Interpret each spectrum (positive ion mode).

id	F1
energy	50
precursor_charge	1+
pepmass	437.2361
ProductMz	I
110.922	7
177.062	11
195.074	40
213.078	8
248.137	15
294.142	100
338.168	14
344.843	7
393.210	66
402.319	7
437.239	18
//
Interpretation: Likely formula C19H34N4O6 ([M+Na]+, ion C19H34N4NaO6+). Likely class: Polypeptides. Retention 5.5 min.
Chance of each structure for C19H34N4O6 [M+Na]+: CC(C)C(NC(=O)C(NC(=O)C1CCCN1C(=O)C(N)C(C)O)C(C)C)C(=O)O (in silico) (0.12) | CC(C)C(N)C(=O)N1CCCC1C(=O)NC(C(=O)NC(C(=O)O)C(C)C)C(C)O (in silico) (0.04) | other (0.84)

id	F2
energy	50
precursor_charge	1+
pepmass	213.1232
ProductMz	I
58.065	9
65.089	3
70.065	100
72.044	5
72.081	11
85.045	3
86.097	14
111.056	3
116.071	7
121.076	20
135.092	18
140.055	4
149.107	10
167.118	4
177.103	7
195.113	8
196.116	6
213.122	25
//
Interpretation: Fragments: 135.092 C8H11N2+, 121.076 C7H9N2+, 86.097 C5H12N+, 70.065 C4H8N+. Ion formula C10H17N2O3+; adduct and structure open. Possibly formed in the source. Retention 5.5 min.

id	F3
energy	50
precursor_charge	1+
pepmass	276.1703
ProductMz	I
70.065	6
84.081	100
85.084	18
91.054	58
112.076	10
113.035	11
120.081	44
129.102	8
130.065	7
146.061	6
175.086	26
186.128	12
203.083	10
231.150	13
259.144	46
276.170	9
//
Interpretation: Likely formula C15H21N3O2 ([M+H]+, ion C15H22N3O2+). Retention 5.5 min.
Chance of each structure for C15H21N3O2 [M+H]+: 3-(4-aminobutyl)-6-benzylpiperazine-2,5-dione, NCCCCC1NC(=O)C(Cc2ccccc2)NC1=O (0.17) | CC(C)(N)CC1NC(=O)C(Cc2ccccc2)NC1=O (in silico) (0.05) | other (0.78)

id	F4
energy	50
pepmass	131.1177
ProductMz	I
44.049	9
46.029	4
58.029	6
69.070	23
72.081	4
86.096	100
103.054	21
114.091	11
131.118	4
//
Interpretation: Not annotated. Retention 5.5 min.

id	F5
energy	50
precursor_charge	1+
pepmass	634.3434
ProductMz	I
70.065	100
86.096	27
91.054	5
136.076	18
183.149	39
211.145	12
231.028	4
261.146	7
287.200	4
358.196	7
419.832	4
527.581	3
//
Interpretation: Likely formula C31H47N5O9 ([M+H]+, ion C31H48N5O9+). Likely class: Polypeptides. Retention 5.6 min.

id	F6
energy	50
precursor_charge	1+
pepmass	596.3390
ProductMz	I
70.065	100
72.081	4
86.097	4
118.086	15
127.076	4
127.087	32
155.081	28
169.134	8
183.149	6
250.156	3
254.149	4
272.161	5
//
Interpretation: Likely formula C27H45N7O8 ([M+H]+, ion C27H46N7O8+). Retention 5.6 min.
Chance of each structure for C27H45N7O8 [M+H]+: CC(C)CC(NC(=O)C1CCCN1C(=O)CN)C(=O)NCC(=O)N1CCCC1C(=O)NC(C(=O)NCC(=O)O)C(C)C (in silico) (0.10) | other (0.90)

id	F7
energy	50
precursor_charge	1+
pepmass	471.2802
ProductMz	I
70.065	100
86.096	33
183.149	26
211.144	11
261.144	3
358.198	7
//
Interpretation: Likely formula C22H38N4O7 ([M+H]+, ion C22H39N4O7+). Retention 5.6 min.

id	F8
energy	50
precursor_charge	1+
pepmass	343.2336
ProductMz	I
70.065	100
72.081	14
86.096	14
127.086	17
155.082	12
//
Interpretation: Fragment formulas: 127.086 C6H11N2O+, 86.096 C5H12N+, 72.081 C4H10N+, 70.065 C4H8N+. Likely formula C16H30N4O4 ([M+H]+, ion C16H31N4O4+). Retention 5.6 min.

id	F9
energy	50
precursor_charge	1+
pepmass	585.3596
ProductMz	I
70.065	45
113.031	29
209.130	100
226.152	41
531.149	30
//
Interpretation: Not annotated. Retention 5.6 min.

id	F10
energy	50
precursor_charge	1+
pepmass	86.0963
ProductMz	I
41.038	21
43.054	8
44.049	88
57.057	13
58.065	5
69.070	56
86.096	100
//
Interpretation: Ion formula C5H12N+; adduct and structure open. Retention 5.6 min.

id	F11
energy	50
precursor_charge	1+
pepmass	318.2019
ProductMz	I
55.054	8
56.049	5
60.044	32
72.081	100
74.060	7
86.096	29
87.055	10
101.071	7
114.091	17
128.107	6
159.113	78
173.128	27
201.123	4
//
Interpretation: Likely formula C14H27N3O5 ([M+H]+, ion C14H28N3O5+). Retention 5.6 min.
Chance of each structure for C14H27N3O5 [M+H]+: Ser-Val-Leu, CC(C)CC(NC(=O)C(NC(=O)C(N)CO)C(C)C)C(=O)O (0.12) | Ser-Leu-Val, CC(C)CC(NC(=O)C(N)CO)C(=O)NC(C(=O)O)C(C)C (0.06) | Ser-Val-Ile, CCC(C)C(NC(=O)C(NC(=O)C(N)CO)C(C)C)C(=O)O (0.04) | other (0.78)

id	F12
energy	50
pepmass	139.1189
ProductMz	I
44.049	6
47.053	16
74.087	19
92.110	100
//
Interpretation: Unknown. Retention 5.6 min.

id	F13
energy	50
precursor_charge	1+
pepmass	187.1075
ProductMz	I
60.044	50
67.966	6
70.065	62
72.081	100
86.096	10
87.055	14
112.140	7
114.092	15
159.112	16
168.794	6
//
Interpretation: Assigned ions: 72.081 C4H10N+, 70.065 C4H8N+. Ion formula C8H15N2O3+; adduct and structure open. Retention 5.6 min.
Chance of each structure for C8H14N2O3 [M+H]+: 3-(hydroxymethyl)-6-propan-2-ylpiperazine-2,5-dione, CC(C)C1NC(=O)C(CO)NC1=O (0.33) | other (0.67)

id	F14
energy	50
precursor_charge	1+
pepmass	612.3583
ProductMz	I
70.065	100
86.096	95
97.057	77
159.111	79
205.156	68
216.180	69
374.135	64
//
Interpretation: Assigned ions: 97.057 C2H7F2N2+, 86.096 C5H12N+, 70.065 C4H8N+. Ion C31H44F2N9O2+; neutral C31H43F2N9O2, RDBE 14; structure open. Retention 5.6 min.

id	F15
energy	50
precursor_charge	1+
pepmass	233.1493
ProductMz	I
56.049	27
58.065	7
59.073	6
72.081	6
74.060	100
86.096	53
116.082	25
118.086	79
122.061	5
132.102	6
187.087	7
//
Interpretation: Main product ions: 118.086 C5H12NO2+, 86.096 C5H12N+, 74.060 C3H8NO+. Likely formula C10H20N2O4 ([M+H]+, ion C10H21N2O4+). Retention 5.6 min.
Chance of each structure for C10H20N2O4 [M+H]+: Threonylleucine, CC(C)CC(NC(=O)C(N)C(C)O)C(=O)O (0.07) | Thr-Ile, CCC(C)C(NC(=O)C(N)C(C)O)C(=O)O (0.03) | other (0.90)

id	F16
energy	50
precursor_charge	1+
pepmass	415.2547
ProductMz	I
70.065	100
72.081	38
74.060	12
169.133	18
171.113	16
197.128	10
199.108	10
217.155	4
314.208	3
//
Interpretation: Likely formula C19H34N4O6 ([M+H]+, ion C19H35N4O6+). Likely class: Polypeptides. Retention 5.6 min.
Chance of each structure for C19H34N4O6 [M+H]+: CC(C)C(NC(=O)C(NC(=O)C1CCCN1C(=O)C(N)C(C)O)C(C)C)C(=O)O (in silico) (0.21) | other (0.79)

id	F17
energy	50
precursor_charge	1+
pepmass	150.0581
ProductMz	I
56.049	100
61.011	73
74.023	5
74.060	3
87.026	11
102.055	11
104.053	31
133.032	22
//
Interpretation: [M+H]+ of Methionine (C5H11NO2S); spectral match. CSCCC(N)C(=O)O. Retention 5.6 min.

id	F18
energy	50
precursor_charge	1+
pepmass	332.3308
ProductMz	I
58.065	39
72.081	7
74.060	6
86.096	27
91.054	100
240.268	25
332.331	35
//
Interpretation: Ion formula C23H42N+; adduct and structure open. Retention 5.6 min.

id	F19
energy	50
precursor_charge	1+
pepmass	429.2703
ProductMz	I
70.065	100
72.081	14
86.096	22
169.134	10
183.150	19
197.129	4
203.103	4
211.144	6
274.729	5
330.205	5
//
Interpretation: Likely formula C20H36N4O6 ([M+H]+, ion C20H37N4O6+). Retention 5.6 min.
Chance of each structure for C20H36N4O6 [M+H]+: CCC(C)C(NC(=O)C1CCCN1C(=O)C(N)C(C)C)C(=O)NC(C(=O)O)C(C)O (in silico) (0.08) | CC(C)CC(NC(=O)C1CCCN1C(=O)C(N)C(C)C)C(=O)NC(C(=O)O)C(C)O (in silico) (0.04) | other (0.88)

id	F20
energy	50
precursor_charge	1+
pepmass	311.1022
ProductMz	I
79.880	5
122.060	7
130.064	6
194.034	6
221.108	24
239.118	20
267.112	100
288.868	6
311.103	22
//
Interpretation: Ion formula C17H15N2O4+; adduct and structure open. Retention 5.6 min.

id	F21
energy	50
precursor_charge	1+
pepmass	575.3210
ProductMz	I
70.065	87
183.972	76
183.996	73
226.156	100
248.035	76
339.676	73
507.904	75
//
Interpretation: Not annotated. Retention 5.6 min.

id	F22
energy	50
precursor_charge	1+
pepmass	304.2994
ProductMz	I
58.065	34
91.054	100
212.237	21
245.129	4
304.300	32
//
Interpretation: Assigned ions: 91.054 C7H7+, 58.065 C3H8N+. Benzododecinium, CCCCCCCCCCCC[N+](C)(C)Cc1ccccc1 or a close isomer (C21H38N, [M]+). Retention 5.6 min.
Chance of each structure for C21H38N [M]+: Benzododecinium, CCCCCCCCCCCC[N+](C)(C)Cc1ccccc1 (0.97) | other (0.03)

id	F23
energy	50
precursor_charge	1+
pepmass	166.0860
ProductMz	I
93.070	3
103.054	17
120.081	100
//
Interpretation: Putatively Phenylalanine (C9H11NO2, [M+H]+): NC(Cc1ccccc1)C(=O)O. Retention 5.6 min.

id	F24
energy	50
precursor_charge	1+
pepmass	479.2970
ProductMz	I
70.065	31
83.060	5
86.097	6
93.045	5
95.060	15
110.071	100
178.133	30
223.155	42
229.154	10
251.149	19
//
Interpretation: Ion formula C23H39N6O5+; adduct and structure open. Likely class: Polypeptides. Retention 5.6 min.

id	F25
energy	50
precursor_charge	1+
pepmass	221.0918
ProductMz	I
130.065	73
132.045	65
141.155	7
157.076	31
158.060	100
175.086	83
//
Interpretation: Likely formula C11H12N2O3 ([M+H]+, ion C11H13N2O3+). Likely class: Indoles and derivatives. Retention 5.6 min.
Chance of each structure for C11H12N2O3 [M+H]+: Oxindolylalanine, NC(CC1C(=O)Nc2ccccc21)C(=O)O (0.37) | O=C(O)C1CC2c3ccccc3NOC2N1 (0.04) | 2-(3-amino-2-oxo-3,4-dihydro-1H-quinolin-4-yl)acetic acid, NC1C(=O)Nc2ccccc2C1CC(=O)O (0.04) | O=C(O)C1CC2(O)c3ccccc3NC2N1 (0.03) | other (0.52)

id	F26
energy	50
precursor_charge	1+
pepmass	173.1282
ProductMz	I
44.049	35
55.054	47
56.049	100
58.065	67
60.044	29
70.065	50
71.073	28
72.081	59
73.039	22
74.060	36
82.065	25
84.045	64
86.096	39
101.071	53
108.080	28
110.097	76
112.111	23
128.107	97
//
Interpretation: Assigned ions: 128.107 C7H14NO+, 110.097 C7H12N+, 58.065 C3H8N+, 56.049 C3H6N+. Ion formula C8H17N2O2+; adduct and structure open. Retention 5.6 min.

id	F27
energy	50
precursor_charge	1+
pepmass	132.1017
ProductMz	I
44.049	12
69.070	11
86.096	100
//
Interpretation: Tentative: Leucine (C6H13NO2, [M+H]+), OC(=O)C(N)CC(C)C, or a close isomer. The spectrum does not separate it from Norleucine (CCCCC(N)C(=O)O). Retention 5.6 min.

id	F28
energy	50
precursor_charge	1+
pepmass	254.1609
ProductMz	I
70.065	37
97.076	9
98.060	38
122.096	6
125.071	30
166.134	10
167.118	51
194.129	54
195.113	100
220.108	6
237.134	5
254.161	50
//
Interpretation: Fragments: 195.113 C10H15N2O2+, 194.129 C10H16N3O+. Ion formula C11H20N5O2+; adduct and structure open. Retention 5.6 min.

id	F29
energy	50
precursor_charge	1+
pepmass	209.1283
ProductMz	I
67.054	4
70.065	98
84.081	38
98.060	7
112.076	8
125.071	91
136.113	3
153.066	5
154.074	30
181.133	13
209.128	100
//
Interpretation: Main product ions: 125.071 C6H9N2O+, 70.065 C4H8N+. Ion formula C11H17N2O2+; adduct and structure open. Retention 5.6 min.

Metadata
Source: Escherichia coli
Instrument: Thermo Orbitrap Exploris 240
Sample: treatment: untreated growth control; time: 4 h; strain: clinical isolate; material: culture supernatant
Project: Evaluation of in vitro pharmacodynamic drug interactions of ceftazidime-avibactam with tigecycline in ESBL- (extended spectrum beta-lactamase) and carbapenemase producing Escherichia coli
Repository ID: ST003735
